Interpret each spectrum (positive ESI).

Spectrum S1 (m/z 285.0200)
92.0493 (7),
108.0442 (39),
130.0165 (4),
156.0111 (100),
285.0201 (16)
Level 2: Sulfachloropyridazine | C10H9ClN4O2S | [M+H]+ | Nc1ccc(S(=O)(=O)Nc2ccc(Cl)nn2)cc1. Compound class: Benzenoids > Benzene and substituted derivatives. tR 2.3 min.
Annotated peaks: 92.0493 C6H6N+ (piece *c1ccc(N)cc1); 108.0442 C6H6NO+; 130.0165 C4H5ClN3+ (piece *Nc1ccc(Cl)nn1); 156.0111 C6H6NO2S+ (piece *S(=O)(=O)c1ccc(N)cc1); 285.0201 C10H10ClN4O2S+ (precursor)

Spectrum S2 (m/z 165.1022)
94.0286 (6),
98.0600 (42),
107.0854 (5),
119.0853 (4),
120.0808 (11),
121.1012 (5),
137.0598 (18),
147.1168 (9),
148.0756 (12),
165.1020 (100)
Composition C9H13N2O+; not identified further. tR 2.5 min.
Annotated peaks: 94.0286 C5H4NO+; 98.0600 C5H8NO+; 107.0854 C8H11+; 120.0808 C8H10N+; 148.0756 C9H10NO+; 165.1020 C9H13N2O+ (precursor)

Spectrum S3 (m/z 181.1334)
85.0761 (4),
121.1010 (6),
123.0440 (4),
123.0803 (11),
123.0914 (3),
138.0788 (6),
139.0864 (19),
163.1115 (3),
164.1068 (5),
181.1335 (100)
C10H17N2O+; most likely C10H16N2O as [M+H]+. No structure assigned. tR 2.5 min.
Annotated peaks: 85.0761 C4H9N2+; 121.1010 C9H13+; 123.0803 C8H11O+; 123.0914 C7H11N2+; 138.0788 C7H10N2O+•; 139.0864 C7H11N2O+; 164.1068 C10H14NO+; 181.1335 C10H17N2O+ (precursor)

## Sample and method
Organism: Homo sapiens
Instrument: Q Exactive
Study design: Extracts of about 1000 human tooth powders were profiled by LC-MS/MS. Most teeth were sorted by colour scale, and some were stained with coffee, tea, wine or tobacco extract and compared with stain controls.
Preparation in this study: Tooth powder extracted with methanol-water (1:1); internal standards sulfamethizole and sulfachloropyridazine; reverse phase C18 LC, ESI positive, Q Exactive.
Material: tooth powder
Method: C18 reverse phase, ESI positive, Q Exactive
Extract: methanol-water (1:1)
Clinical group: no disease reported
Dataset: phase2 1000 teeth
